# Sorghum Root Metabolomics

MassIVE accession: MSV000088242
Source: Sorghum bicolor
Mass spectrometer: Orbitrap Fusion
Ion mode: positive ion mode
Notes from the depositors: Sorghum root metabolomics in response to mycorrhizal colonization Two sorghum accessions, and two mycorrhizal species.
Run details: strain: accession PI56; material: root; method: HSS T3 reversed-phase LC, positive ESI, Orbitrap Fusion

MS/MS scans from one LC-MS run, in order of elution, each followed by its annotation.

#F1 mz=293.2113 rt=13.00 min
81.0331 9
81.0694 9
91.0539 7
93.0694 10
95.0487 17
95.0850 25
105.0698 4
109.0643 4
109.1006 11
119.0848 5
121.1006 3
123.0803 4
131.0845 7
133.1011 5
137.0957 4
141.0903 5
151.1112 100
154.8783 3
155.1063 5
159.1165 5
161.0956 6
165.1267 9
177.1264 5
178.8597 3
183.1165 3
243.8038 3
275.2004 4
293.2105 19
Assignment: The ion is C18H29O3+. Confidence 1.00.
Peaks: 293.2105 precursor; 177.1264 C12H17O+ (C6H12O2 lost); 165.1267 C11H17O+ (C7H12O2 lost); 161.0956 C11H13O+ (C7H16O2 lost); 159.1165 C12H15+ (C6H14O3 lost); 155.1063 C9H15O2+ (C9H14O lost); 151.1112 C10H15O+ (C8H14O2 lost); 141.0903 C8H13O2+ (C10H16O lost); 133.1011 C10H13+ (C8H16O3 lost); 131.0845 C10H11+ (C8H18O3 lost); 123.0803 C8H11O+ (C10H18O2 lost); 119.0848 C9H11+ (C9H18O3 lost); 109.1006 C8H13+ (C10H16O3 lost); 109.0643 C7H9O+ (C11H20O2 lost); 105.0698 C8H9+ (C10H20O3 lost); 95.0850 C7H11+ (C11H18O3 lost); 95.0487 C6H7O+ (C12H22O2 lost); 93.0694 C7H9+; 91.0539 C7H7+; 81.0694 C6H9+; 81.0331 C5H5O+

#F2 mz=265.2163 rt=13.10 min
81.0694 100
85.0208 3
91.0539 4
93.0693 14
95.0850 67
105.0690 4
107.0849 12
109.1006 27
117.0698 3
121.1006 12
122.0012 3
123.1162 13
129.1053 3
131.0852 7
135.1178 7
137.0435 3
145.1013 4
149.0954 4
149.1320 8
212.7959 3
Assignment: The ion is C17H29O2+. Confidence 1.00.
Peaks: 149.1320 C11H17+ (C6H12O2 lost); 149.0954 C10H13O+ (C7H16O lost); 145.1013 C11H13+ (C6H16O2 lost); 131.0852 C10H11+ (C7H18O2 lost); 123.1162 C9H15+ (C8H14O2 lost); 121.1006 C9H13+ (C8H16O2 lost); 109.1006 C8H13+ (C9H16O2 lost); 107.0849 C8H11+ (C9H18O2 lost); 105.0690 C8H9+ (C9H20O2 lost); 95.0850 C7H11+ (C10H18O2 lost); 93.0693 C7H9+ (C10H20O2 lost); 81.0694 C6H9+ (C11H20O2 lost)

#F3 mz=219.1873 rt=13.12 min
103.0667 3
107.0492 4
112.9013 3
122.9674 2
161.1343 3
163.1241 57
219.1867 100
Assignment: The ion is C12H28OP+. Confidence 0.94.
Peaks: 219.1867 precursor; 163.1241 C8H20OP+ (C4H8 lost)
Structure candidates for C12H27OP [M+H]+, most likely first: Tributylphosphine oxide, CCCCP(=O)(CCCC)CCCC: 0.28; other: 0.72

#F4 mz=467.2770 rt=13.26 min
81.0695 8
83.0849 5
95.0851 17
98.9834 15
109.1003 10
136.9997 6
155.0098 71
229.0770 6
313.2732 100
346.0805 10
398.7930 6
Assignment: The ion is C22H44O8P+. Likely class: Glycerophospholipids. Confidence 0.95.
Peaks: 313.2732 C19H37O3+ (C3H7O5P lost); 155.0098 C3H8O5P+; 136.9997 C3H6O4P+; 109.1003 C8H13+; 98.9834 H4O4P+; 95.0851 C7H11+; 83.0849 C6H11+; 81.0695 C6H9+

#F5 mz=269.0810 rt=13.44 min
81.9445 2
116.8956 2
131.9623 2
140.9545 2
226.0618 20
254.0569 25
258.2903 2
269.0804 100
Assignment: C16H13O4+; most likely C16H12O4 as [M+H]+. No structure assigned. Likely class: Flavonoids. Confidence 0.97.
Peaks: 269.0804 precursor; 254.0569 C15H10O4+•; 226.0618 C14H10O3+•
Structure candidates for C16H12O4 [M+H]+, most likely first: Tectochrysin, COc1cc(O)c2c(=O)cc(-c3ccccc3)oc2c1: 0.18; Trigraecum, COc1cc2c(=O)cc(-c3ccccc3)oc2cc1O: 0.03; other: 0.79

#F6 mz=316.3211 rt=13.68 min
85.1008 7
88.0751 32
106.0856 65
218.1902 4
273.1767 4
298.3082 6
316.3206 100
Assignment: The ion is C19H42NO2+. Confidence 1.00.
Peaks: 316.3206 precursor; 298.3082 C19H40NO+ (H2O lost); 85.1008 C6H13+

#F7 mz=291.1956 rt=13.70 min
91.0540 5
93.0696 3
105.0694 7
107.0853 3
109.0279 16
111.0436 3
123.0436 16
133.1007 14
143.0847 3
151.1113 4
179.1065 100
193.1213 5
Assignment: The ion is C18H27O3+. Confidence 1.00.
Peaks: 193.1213 C12H17O2+ (C6H10O lost); 179.1065 C11H15O2+ (C7H12O lost); 151.1113 C10H15O+ (C8H12O2 lost); 133.1007 C10H13+ (C8H14O3 lost); 123.0436 C7H7O2+ (C11H20O lost); 109.0279 C6H5O2+ (C12H22O lost); 105.0694 C8H9+ (C10H18O3 lost); 91.0540 C7H7+

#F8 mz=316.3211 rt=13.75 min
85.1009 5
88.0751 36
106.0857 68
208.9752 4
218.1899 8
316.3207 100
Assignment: The ion is C19H42NO2+. Confidence 1.00.
Peaks: 316.3207 precursor; 85.1009 C6H13+

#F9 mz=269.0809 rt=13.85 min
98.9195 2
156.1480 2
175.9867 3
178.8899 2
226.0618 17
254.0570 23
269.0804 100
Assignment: C16H13O4+; most likely C16H12O4 as [M+H]+. No structure assigned. Likely class: Flavonoids. Confidence 0.96.
Peaks: 269.0804 precursor; 254.0570 C15H10O4+•; 226.0618 C14H10O3+•
Structure candidates for C16H12O4 [M+H]+, most likely first: Tectochrysin, COc1cc(O)c2c(=O)cc(-c3ccccc3)oc2c1: 0.18; Trigraecum, COc1cc2c(=O)cc(-c3ccccc3)oc2cc1O: 0.03; other: 0.79

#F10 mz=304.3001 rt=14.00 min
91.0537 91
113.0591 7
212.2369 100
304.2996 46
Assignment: Benzododecinium, CCCCCCCCCCCC[N+](C)(C)Cc1ccccc1 or a close isomer (C21H38N, [M]+). Likely class: Benzene and substituted derivatives. Confidence 0.97.
Peaks: 304.2996 precursor; 212.2369 C14H30N+ (C7H8 lost); 91.0537 C7H7+
Structure candidates for C21H38N [M]+, most likely first: Benzododecinium, CCCCCCCCCCCC[N+](C)(C)Cc1ccccc1: 0.97; other: 0.03

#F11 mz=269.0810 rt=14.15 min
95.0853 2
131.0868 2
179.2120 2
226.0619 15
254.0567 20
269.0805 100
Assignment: C16H13O4+; most likely C16H12O4 as [M+H]+. No structure assigned. Confidence 0.91.
Peaks: 269.0805 precursor; 254.0567 C15H10O4+•; 226.0619 C14H10O3+•
Structure candidates for C16H12O4 [M+H]+, most likely first: Tectochrysin, COc1cc(O)c2c(=O)cc(-c3ccccc3)oc2c1: 0.11; Trigraecum, COc1cc2c(=O)cc(-c3ccccc3)oc2cc1O: 0.03; other: 0.86

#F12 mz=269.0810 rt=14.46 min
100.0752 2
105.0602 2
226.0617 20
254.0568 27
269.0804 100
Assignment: C16H13O4+; most likely C16H12O4 as [M+H]+. No structure assigned. Confidence 0.92.
Peaks: 269.0804 precursor; 254.0568 C15H10O4+•; 226.0617 C14H10O3+•
Structure candidates for C16H12O4 [M+H]+, most likely first: Tectochrysin, COc1cc(O)c2c(=O)cc(-c3ccccc3)oc2c1: 0.20; Trigraecum, COc1cc2c(=O)cc(-c3ccccc3)oc2cc1O: 0.04; other: 0.76

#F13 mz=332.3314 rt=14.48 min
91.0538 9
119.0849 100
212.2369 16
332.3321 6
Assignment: The ion is C23H42N+. Confidence 1.00.
Peaks: 332.3321 precursor; 212.2369 C14H30N+ (C9H12 lost); 119.0849 C9H11+; 91.0538 C7H7+

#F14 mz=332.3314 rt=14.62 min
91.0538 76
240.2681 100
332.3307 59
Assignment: Benzyl-dimethyl-tetradecylammonium, CCCCCCCCCCCCCC[N+](C)(C)Cc1ccccc1 or a close isomer (C23H42N, [M]+). Confidence 0.98.
Peaks: 332.3307 precursor; 240.2681 C16H34N+ (C7H8 lost); 91.0538 C7H7+
Structure candidates for C23H42N [M]+, most likely first: Benzyl-dimethyl-tetradecylammonium, CCCCCCCCCCCCCC[N+](C)(C)Cc1ccccc1: 0.98; other: 0.02

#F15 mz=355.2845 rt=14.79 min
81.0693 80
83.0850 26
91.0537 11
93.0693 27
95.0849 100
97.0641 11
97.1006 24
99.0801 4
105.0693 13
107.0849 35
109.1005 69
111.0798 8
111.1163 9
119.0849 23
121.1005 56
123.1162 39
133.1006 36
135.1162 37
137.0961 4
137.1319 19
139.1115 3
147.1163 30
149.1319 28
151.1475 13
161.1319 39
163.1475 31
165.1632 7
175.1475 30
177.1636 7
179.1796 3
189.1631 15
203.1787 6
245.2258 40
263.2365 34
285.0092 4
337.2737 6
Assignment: C21H39O4+; most likely C21H38O4 as [M+H]+. No structure assigned. Likely class: Fatty Acyls. Confidence 0.93.
Peaks: 263.2365 C18H31O+ (C3H8O3 lost); 245.2258 C18H29+ (C3H10O4 lost); 189.1631 C14H21+ (C7H18O4 lost); 177.1636 C13H21+ (C8H18O4 lost); 175.1475 C13H19+ (C8H20O4 lost); 165.1632 C12H21+ (C9H18O4 lost); 163.1475 C12H19+ (C9H20O4 lost); 161.1319 C12H17+ (C9H22O4 lost); 151.1475 C11H19+; 149.1319 C11H17+; 147.1163 C11H15+; 137.1319 C10H17+; 137.0961 C9H13O+; 135.1162 C10H15+; 133.1006 C10H13+; 123.1162 C9H15+; 121.1005 C9H13+; 119.0849 C9H11+; 111.1163 C8H15+; 111.0798 C7H11O+; 109.1005 C8H13+; 107.0849 C8H11+; 105.0693 C8H9+; 97.1006 C7H13+; 97.0641 C6H9O+; 95.0849 C7H11+; 93.0693 C7H9+; 91.0537 C7H7+; 83.0850 C6H11+; 81.0693 C6H9+

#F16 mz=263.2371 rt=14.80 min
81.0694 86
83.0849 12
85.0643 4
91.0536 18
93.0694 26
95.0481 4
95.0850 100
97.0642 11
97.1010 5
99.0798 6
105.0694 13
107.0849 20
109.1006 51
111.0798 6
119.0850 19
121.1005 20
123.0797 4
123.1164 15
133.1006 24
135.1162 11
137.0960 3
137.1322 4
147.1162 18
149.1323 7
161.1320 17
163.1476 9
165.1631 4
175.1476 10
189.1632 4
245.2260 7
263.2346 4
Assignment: The ion is C18H31O+. Likely class: Fatty Acyls. Confidence 1.00.
Peaks: 263.2346 precursor; 245.2260 C18H29+ (H2O lost); 175.1476 C13H19+ (C5H12O lost); 163.1476 C12H19+ (C6H12O lost); 161.1320 C12H17+ (C6H14O lost); 149.1323 C11H17+ (C7H14O lost); 147.1162 C11H15+ (C7H16O lost); 135.1162 C10H15+ (C8H16O lost); 133.1006 C10H13+ (C8H18O lost); 123.1164 C9H15+ (C9H16O lost); 123.0797 C8H11O+ (C10H20 lost); 121.1005 C9H13+ (C9H18O lost); 119.0850 C9H11+ (C9H20O lost); 111.0798 C7H11O+ (C11H20 lost); 109.1006 C8H13+ (C10H18O lost); 107.0849 C8H11+ (C10H20O lost); 105.0694 C8H9+ (C10H22O lost); 99.0798 C6H11O+ (C12H20 lost); 97.1010 C7H13+ (C11H18O lost); 97.0642 C6H9O+ (C12H22 lost); 95.0850 C7H11+ (C11H20O lost); 93.0694 C7H9+ (C11H22O lost); 91.0536 C7H7+ (C11H24O lost); 83.0849 C6H11+ (C12H20O lost); 81.0694 C6H9+ (C12H22O lost)

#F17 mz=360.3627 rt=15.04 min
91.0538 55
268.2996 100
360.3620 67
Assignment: The ion is C25H46N+. Likely class: Benzene and substituted derivatives. Confidence 1.00.
Peaks: 360.3620 precursor; 268.2996 C18H38N+ (C7H8 lost); 91.0538 C7H7+

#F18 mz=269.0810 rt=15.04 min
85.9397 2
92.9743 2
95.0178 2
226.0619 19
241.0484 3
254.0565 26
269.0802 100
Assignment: C16H13O4+; most likely C16H12O4 as [M+H]+. No structure assigned. Confidence 0.82.
Peaks: 269.0802 precursor; 254.0565 C15H10O4+•; 241.0484 C14H9O4+ (C2H4 lost); 226.0619 C14H10O3+•
